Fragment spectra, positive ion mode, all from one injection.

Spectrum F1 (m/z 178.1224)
178.123 100 (precursor)
161.133 1
161.096 1
161.060 3
159.117 1
149.096 1
149.024 1
147.044 4
133.101 3
133.065 1
131.086 2 (C10H11+)
121.101 1
121.065 1
120.053 1
119.085 2 (C9H11+)
119.049 45 (C8H7O+)
107.086 1
105.070 3 (C8H9+)
95.085 1
95.049 1
93.070 2 (C7H9+)
91.054 12 (C7H7+)
88.022 1
81.070 2
79.055 1
59.074 2
58.066 19 (C3H8N+)
55.019 1
Result: Ion formula C11H16NO+; adduct and structure open. Estimated probability 1.00. It comes off at 3.6 min.
Candidates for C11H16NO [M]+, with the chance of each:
(2-formylphenyl)methyl-trimethylazanium, C[N+](C)(C)Cc1ccccc1C=O (0.16)
trimethyl(phenacyl)azanium, C[N+](C)(C)CC(=O)c1ccccc1 (0.09)
(3-formylphenyl)methyl-trimethylazanium, C[N+](C)(C)Cc1cccc(C=O)c1 (0.06)
something else (0.69)

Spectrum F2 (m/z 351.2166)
351.215 100 (precursor)
333.206 43 (C20H29O4+)
315.195 27 (C20H27O3+)
293.174 40 (C17H25O4+)
275.164 16 (C17H23O3+)
209.117 31 (C12H17O3+)
205.123 16 (C13H17O2+)
195.102 18 (C11H15O3+)
189.127 26 (C13H17O+)
183.102 58 (C10H15O3+)
167.107 19 (C10H15O2+)
165.091 21 (C10H13O2+)
153.091 16 (C9H13O2+)
149.096 23
147.117 19 (C11H15+)
139.075 16 (C8H11O2+)
135.080 20
125.096 42
125.060 22 (C7H9O2+)
123.080 24
121.101 18
111.080 16 (C7H11O+)
109.065 26 (C7H9O+)
107.086 26 (C8H11+)
101.060 24 (C5H9O2+)
99.044 81 (C5H7O2+)
95.086 16 (C7H11+)
93.070 21 (C7H9+)
Result: Ion formula C20H31O5+; adduct and structure open. Estimated probability 1.00. It comes off at 3.6 min.

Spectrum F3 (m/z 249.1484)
249.148 100 (precursor)
231.138 41 (C15H19O2+)
213.128 37 (C15H17O+)
207.139 42 (C13H19O2+)
191.107 26 (C12H15O2+)
189.128 32 (C13H17O+)
189.091 22 (C12H13O2+)
171.117 23 (C13H15+)
163.112 25 (C11H15O+)
163.075 26 (C10H11O2+)
161.096 49 (C11H13O+)
149.096 24
145.101 28 (C11H13+)
145.065 23 (C10H9O+)
135.080 23
133.101 27
125.096 33
123.044 23 (C7H7O2+)
121.101 26
121.065 97 (C8H9O+)
119.086 30 (C9H11+)
111.080 45 (C7H11O+)
109.065 32 (C7H9O+)
107.086 31 (C8H11+)
95.086 30 (C7H11+)
93.070 29 (C7H9+)
81.070 24 (C6H9+)
71.050 22 (C4H7O+)
Result: Ion formula C15H21O3+; adduct and structure open. Estimated probability 1.00. It comes off at 3.6 min.

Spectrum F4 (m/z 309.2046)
309.202 37
291.195 59 (C18H27O3+)
273.185 20 (C18H25O2+)
223.133 66 (C13H19O3+)
205.123 100 (C13H17O2+)
193.122 18 (C12H17O2+)
187.112 16
165.091 13 (C10H13O2+)
163.112 25 (C11H15O+)
155.107 17 (C9H15O2+)
153.091 12 (C9H13O2+)
145.101 13 (C11H13+)
137.096 16 (C9H13O+)
135.080 11
127.112 36 (C8H15O+)
125.096 15
123.081 20
121.101 12
119.086 11 (C9H11+)
109.101 11 (C8H13+)
109.065 30 (C7H9O+)
107.086 16 (C8H11+)
99.080 12 (C6H11O+)
99.044 76 (C5H7O2+)
95.086 13 (C7H11+)
93.070 11 (C7H9+)
83.049 18 (C5H7O+)
71.049 23 (C4H7O+)
Result: Ion formula C18H29O4+; adduct and structure open. Estimated probability 0.99. It comes off at 3.7 min.

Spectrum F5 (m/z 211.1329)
211.132 12 (precursor)
193.122 31 (C12H17O2+)
183.138 15 (C11H19O2+)
175.112 35 (C12H15O+)
165.128 11 (C11H17O+)
157.101 17 (C12H13+)
153.091 22 (C9H13O2+)
151.112 14 (C10H15O+)
147.117 22 (C11H15+)
135.117 14 (C10H15+)
135.081 12
133.101 62
119.086 16 (C9H11+)
113.060 42 (C6H9O2+)
109.065 14 (C7H9O+)
107.086 15 (C8H11+)
105.070 24 (C8H9+)
101.060 31 (C5H9O2+)
99.044 100 (C5H7O2+)
95.086 18 (C7H11+)
95.049 11 (C6H7O+)
93.070 14 (C7H9+)
85.065 70 (C5H9O+)
83.049 13 (C5H7O+)
81.070 16 (C6H9+)
71.050 15 (C4H7O+)
67.055 13 (C5H7+)
55.055 21 (C4H7+)
Result: Ion formula C12H19O3+; adduct and structure open. Estimated probability 1.00. It comes off at 3.7 min.

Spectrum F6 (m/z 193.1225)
193.123 51 (precursor)
175.148 50
175.112 29 (C12H15O+)
161.060 23
157.101 11 (C12H13+)
151.112 15 (C10H15O+)
147.117 60 (C11H15+)
135.117 58 (C10H15+)
135.081 27
135.044 10 (C8H7O2+)
133.101 100
133.065 24 (C9H9O+)
123.081 9
121.101 10
119.086 41 (C9H11+)
109.065 11 (C7H9O+)
107.960 21
107.086 30 (C8H11+)
105.070 48 (C8H9+)
99.044 27 (C5H7O2+)
95.085 15 (C7H11+)
95.049 10 (C6H7O+)
93.070 35 (C7H9+)
91.054 12 (C7H7+)
83.049 8 (C5H7O+)
81.070 21 (C6H9+)
79.054 10 (C6H7+)
71.049 11 (C4H7O+)
Result: Ion formula C12H17O2+; adduct and structure open. Estimated probability 1.00. It comes off at 3.7 min.

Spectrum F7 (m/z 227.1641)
209.154 29 (C13H21O2+)
194.107 16
191.143 14 (C13H19O+)
189.112 28
185.101 16
176.096 15
167.143 34 (C11H19O+)
151.112 34 (C10H15O+)
149.133 26 (C11H17+)
133.101 15
127.112 34 (C8H15O+)
125.096 63
123.080 35
121.101 20
109.101 100 (C8H13+)
107.086 35 (C8H11+)
99.081 23 (C6H11O+)
99.044 34 (C5H7O2+)
97.101 39 (C7H13+)
95.086 24 (C7H11+)
93.070 22 (C7H9+)
83.086 19 (C6H11+)
81.070 23 (C6H9+)
79.054 13 (C6H7+)
71.049 62 (C4H7O+)
69.070 15 (C5H9+)
67.055 23 (C5H7+)
55.055 21 (C4H7+)
Result: Ion formula C13H23O3+; adduct and structure open. Estimated probability 1.00. It comes off at 3.7 min.

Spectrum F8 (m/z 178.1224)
178.123 100 (precursor)
161.132 1
161.060 3
160.120 1
159.117 4
149.132 1
147.044 3
135.117 1
133.101 4
131.085 3 (C10H11+)
123.044 2
122.060 3 (C7H8NO+)
121.101 2
121.065 1
119.086 3 (C9H11+)
119.049 43 (C8H7O+)
117.070 1
107.085 2 (C8H11+)
105.070 2 (C8H9+)
95.086 2 (C7H11+)
95.049 1
93.070 3 (C7H9+)
91.054 12 (C7H7+)
81.070 2 (C6H9+)
79.054 2 (C6H7+)
67.055 1
59.074 1
58.066 15 (C3H8N+)
Result: Ion formula C11H16NO+; adduct and structure open. Estimated probability 1.00. It comes off at 3.8 min.
Candidates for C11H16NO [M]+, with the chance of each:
(2-formylphenyl)methyl-trimethylazanium, C[N+](C)(C)Cc1ccccc1C=O (0.16)
trimethyl(phenacyl)azanium, C[N+](C)(C)CC(=O)c1ccccc1 (0.09)
(3-formylphenyl)methyl-trimethylazanium, C[N+](C)(C)Cc1cccc(C=O)c1 (0.06)
something else (0.69)

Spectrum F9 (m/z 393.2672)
393.265 36 (precursor)
357.239 39
205.122 37 (C13H17O2+)
189.128 35 (C13H17O+)
165.091 36 (C10H13O2+)
163.112 47 (C11H15O+)
155.107 47 (C9H15O2+)
153.091 40 (C9H13O2+)
149.096 48
149.023 42
135.080 44
127.112 54 (C8H15O+)
127.075 46 (C7H11O2+)
125.096 100
123.080 67
121.101 55
119.086 36 (C9H11+)
111.080 38 (C7H11O+)
109.101 58 (C8H13+)
109.065 63 (C7H9O+)
107.086 72 (C8H11+)
99.044 81 (C5H7O2+)
95.086 98 (C7H11+)
93.070 50 (C7H9+)
85.065 50 (C5H9O+)
83.049 36 (C5H7O+)
81.070 44 (C6H9+)
71.049 43 (C4H7O+)
Result: Ion C20H41O5S+; neutral C20H40O5S, RDBE 1; structure open. It comes off at 3.8 min.

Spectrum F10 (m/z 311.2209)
293.211 80 (C18H29O3+)
293.174 72
275.200 88 (C18H27O2+)
165.128 45 (C11H17O+)
165.091 35 (C10H13O2+)
163.112 40 (C11H15O+)
155.107 36 (C9H15O2+)
153.091 37 (C9H13O2+)
151.112 35 (C10H15O+)
149.096 48
147.117 40 (C11H15+)
137.096 40 (C9H13O+)
133.101 58
127.112 42 (C8H15O+)
125.096 100
125.060 38 (C7H9O2+)
123.080 58
121.101 54
119.086 43 (C9H11+)
109.101 52 (C8H13+)
107.086 94 (C8H11+)
105.070 36 (C8H9+)
99.081 54 (C6H11O+)
99.044 58 (C5H7O2+)
95.086 81 (C7H11+)
93.070 58 (C7H9+)
81.070 66 (C6H9+)
71.049 45 (C4H7O+)
Result: Ion formula C18H31O4+; adduct and structure open. Estimated probability 1.00. It comes off at 3.8 min.

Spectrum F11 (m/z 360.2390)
325.201 11 (C18H29O5+)
307.190 13 (C18H27O4+)
289.180 9 (C18H25O3+)
153.091 9 (C9H13O2+)
151.112 9 (C10H15O+)
151.076 7 (C9H11O2+)
149.096 8
137.096 10 (C9H13O+)
135.081 9
133.101 11
125.096 20
123.080 17
121.101 10
119.086 10 (C9H11+)
111.081 12 (C7H11O+)
109.101 13 (C8H13+)
109.065 8 (C7H9O+)
107.086 17 (C8H11+)
105.070 7 (C8H9+)
101.060 7 (C5H9O2+)
99.080 8 (C6H11O+)
99.044 100 (C5H7O2+)
97.065 8 (C6H9O+)
95.086 14 (C7H11+)
93.070 12 (C7H9+)
83.049 8 (C5H7O+)
81.070 13 (C6H9+)
71.049 37 (C4H7O+)
Result: C18H34NO6+; most likely C18H30O6 as [M+NH4]+. No structure assigned. Estimated probability 0.98. It comes off at 3.8 min.

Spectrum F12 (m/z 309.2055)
309.205 22 (precursor)
291.194 39 (C18H27O3+)
273.185 21
163.112 12 (C11H15O+)
151.112 18 (C10H15O+)
149.096 11
147.117 15 (C11H15+)
145.101 11 (C11H13+)
137.096 12 (C9H13O+)
135.081 15
133.101 13
125.096 17
123.081 17
121.101 13
119.086 13 (C9H11+)
111.081 11 (C7H11O+)
109.101 12 (C8H13+)
109.065 15 (C7H9O+)
107.086 18 (C8H11+)
105.070 10 (C8H9+)
99.081 21 (C6H11O+)
99.044 100 (C5H7O2+)
95.086 20 (C7H11+)
95.049 12 (C6H7O+)
93.070 19 (C7H9+)
81.070 16 (C6H9+)
71.086 18 (C5H11+)
71.050 32 (C4H7O+)
Result: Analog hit: FA 18:3;O2 | [M+H-H2O]+ | delta +15.9949 | +O. (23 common, 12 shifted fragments) That gives C18H29O4+. The scaffold is a hypothesis. It comes off at 3.9 min.

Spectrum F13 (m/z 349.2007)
349.200 100 (precursor)
331.189 12
287.201 10 (C19H27O2+)
277.216 9 (C18H29O2+)
183.102 14 (C10H15O3+)
173.117 33 (C9H17O3+)
165.091 18 (C10H13O2+)
155.107 16 (C9H15O2+)
145.101 10 (C11H13+)
137.096 12 (C9H13O+)
135.080 12
125.096 15
123.080 12
121.101 12
119.086 12 (C9H11+)
109.101 22 (C8H13+)
109.065 18 (C7H9O+)
107.086 17 (C8H11+)
99.044 22 (C5H7O2+)
97.101 9 (C7H13+)
95.086 21 (C7H11+)
95.049 9 (C6H7O+)
93.070 16 (C7H9+)
85.065 15 (C5H9O+)
83.049 8 (C5H7O+)
81.070 15 (C6H9+)
71.049 10 (C4H7O+)
67.055 15 (C5H7+)
Result: Tentative composition C20H29O5+. Estimated probability 0.81. It comes off at 3.9 min.

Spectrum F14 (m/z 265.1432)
265.143 15 (precursor)
247.169 3
247.133 13 (C15H19O3+)
229.123 5 (C15H17O2+)
208.105 4
207.102 100 (C12H15O3+)
205.123 7 (C13H17O2+)
189.091 17 (C12H13O2+)
187.112 5 (C13H15O+)
165.091 4
163.112 4
161.096 22 (C11H13O+)
159.117 4
149.096 4
147.080 14 (C10H11O+)
145.101 4 (C11H13+)
133.101 3
123.080 5
121.101 4
119.086 8 (C9H11+)
109.065 4
107.086 3
105.070 4
99.044 52 (C5H7O2+)
95.086 4
93.070 3
81.070 4
71.050 4 (C4H7O+)
Result: Ion formula C15H21O4+; adduct and structure open. Estimated probability 1.00. It comes off at 3.9 min.

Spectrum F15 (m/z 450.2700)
416.236 3
415.233 28 (C21H35O8+)
397.222 12 (C21H33O7+)
246.142 5
245.138 100 (C12H21O5+)
228.131 4
227.128 82 (C12H19O4+)
190.115 2
189.112 65 (C9H17O4+)
171.102 15 (C9H15O3+)
153.091 7 (C9H13O2+)
143.107 5 (C8H15O2+)
135.080 6
126.100 2
125.096 63
111.080 2
109.101 3
107.086 11 (C8H11+)
99.044 2
97.101 35 (C7H13+)
93.070 3
83.086 9 (C6H11+)
81.070 3
79.054 3
69.034 3
67.055 5 (C5H7+)
57.034 2
55.055 5 (C4H7+)
Result: Tentative composition C21H40NO9+. It comes off at 3.9 min.

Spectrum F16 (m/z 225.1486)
225.148 47 (precursor)
207.138 100 (C13H19O2+)
193.098 32
189.127 33 (C13H17O+)
179.143 25 (C12H19O+)
165.128 35 (C11H17O+)
162.008 46
161.133 40 (C12H17+)
149.096 30
147.117 34 (C11H15+)
139.112 55 (C9H15O+)
123.081 42
121.101 45
119.086 43 (C9H11+)
111.081 25 (C7H11O+)
109.065 31 (C7H9O+)
107.086 38 (C8H11+)
105.070 30 (C8H9+)
101.060 30 (C5H9O2+)
99.044 79 (C5H7O2+)
97.065 31 (C6H9O+)
95.086 50 (C7H11+)
93.070 29 (C7H9+)
85.065 33 (C5H9O+)
84.960 29
83.049 25 (C5H7O+)
81.070 47 (C6H9+)
71.049 26 (C4H7O+)
Result: Ion formula C13H21O3+; adduct and structure open. Estimated probability 1.00. It comes off at 3.9 min.

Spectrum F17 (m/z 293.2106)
293.211 55 (precursor)
275.200 76 (C18H27O2+)
189.128 54 (C13H17O+)
183.102 64 (C10H15O3+)
165.091 43 (C10H13O2+)
159.117 51 (C12H15+)
155.107 53 (C9H15O2+)
149.096 76
147.117 86 (C11H15+)
145.101 40 (C11H13+)
137.096 39 (C9H13O+)
135.080 39
133.101 58
127.112 80 (C8H15O+)
125.096 58
123.080 87
121.101 46
119.086 62 (C9H11+)
111.080 37 (C7H11O+)
109.101 50 (C8H13+)
109.065 52 (C7H9O+)
107.086 100 (C8H11+)
105.070 58 (C8H9+)
99.044 88 (C5H7O2+)
95.086 78 (C7H11+)
93.070 63 (C7H9+)
81.070 56 (C6H9+)
71.049 64 (C4H7O+)
Result: Ion formula C18H29O3+; adduct and structure open. Estimated probability 1.00. It comes off at 3.9 min.

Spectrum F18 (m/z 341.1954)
341.196 39 (precursor)
323.185 56 (C18H27O5+)
305.174 42 (C18H25O4+)
287.165 34 (C18H23O3+)
267.159 26 (C15H23O4+)
217.143 94 (C11H21O4+)
155.107 27 (C9H15O2+)
153.128 55 (C10H17O+)
153.091 35 (C9H13O2+)
135.117 100 (C10H15+)
133.101 26
125.096 33
125.060 79 (C7H9O2+)
123.080 28
121.101 31
111.080 31 (C7H11O+)
109.101 28 (C8H13+)
107.086 58 (C8H11+)
99.081 32 (C6H11O+)
99.044 36 (C5H7O2+)
97.065 84 (C6H9O+)
95.086 53 (C7H11+)
95.049 26 (C6H7O+)
93.070 39 (C7H9+)
81.070 64 (C6H9+)
79.054 28 (C6H7+)
71.050 27 (C4H7O+)
69.070 39 (C5H9+)
Result: Ion formula C18H29O6+; adduct and structure open. Estimated probability 0.96. It comes off at 4.0 min.

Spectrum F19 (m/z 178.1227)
178.123 100 (precursor)
161.096 1
161.060 2
159.117 2
151.111 1
149.024 2
147.044 4
137.096 1
135.117 1
133.101 3
133.065 1
131.085 1
121.101 3
120.052 1
119.085 2
119.049 47 (C8H7O+)
107.086 2 (C8H11+)
105.070 2
95.086 1
93.070 2
91.054 13 (C7H7+)
88.022 1
81.070 1
69.070 1
59.073 1
58.066 18 (C3H8N+)
55.018 1
Result: Ion formula C11H16NO+; adduct and structure open. Estimated probability 1.00. It comes off at 4.0 min.
Candidates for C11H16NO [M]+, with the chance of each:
(3-formylphenyl)methyl-trimethylazanium, C[N+](C)(C)Cc1cccc(C=O)c1 (0.30)
(2-formylphenyl)methyl-trimethylazanium, C[N+](C)(C)Cc1ccccc1C=O (0.27)
trimethyl(phenacyl)azanium, C[N+](C)(C)CC(=O)c1ccccc1 (0.16)
(4-formylphenyl)methyl-trimethylazanium, C[N+](C)(C)Cc1ccc(C=O)cc1 (0.04)
something else (0.23)

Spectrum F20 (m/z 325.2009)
325.200 73 (precursor)
307.190 100 (C18H27O4+)
289.180 100 (C18H25O3+)
193.122 69 (C12H17O2+)
167.107 50 (C10H15O2+)
163.112 46 (C11H15O+)
153.091 48 (C9H13O2+)
151.112 45 (C10H15O+)
137.096 62 (C9H13O+)
135.081 58
133.101 49
125.096 86
123.080 73
119.086 50 (C9H11+)
111.081 66 (C7H11O+)
109.101 64 (C8H13+)
109.065 74 (C7H9O+)
107.086 68 (C8H11+)
99.081 66 (C6H11O+)
99.044 83 (C5H7O2+)
97.065 51 (C6H9O+)
95.086 90 (C7H11+)
95.049 72 (C6H7O+)
93.070 64 (C7H9+)
85.065 46 (C5H9O+)
81.070 73 (C6H9+)
71.086 47 (C5H11+)
71.050 49 (C4H7O+)
Result: Ion formula C18H29O5+; adduct and structure open. Estimated probability 0.97. It comes off at 4.0 min.

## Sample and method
Source: Homo sapiens
Acquired on: Q Exactive
Preparation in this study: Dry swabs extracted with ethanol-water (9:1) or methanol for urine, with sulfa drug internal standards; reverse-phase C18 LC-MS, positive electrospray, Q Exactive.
Clinical group: healthy
Extract: ethanol-water (9:1)
Method: C18 positive ESI, Q Exactive
Material: vagina
Dataset: Amerindians UrbanizationGradient
Keywords: feces, urine, skin, urban
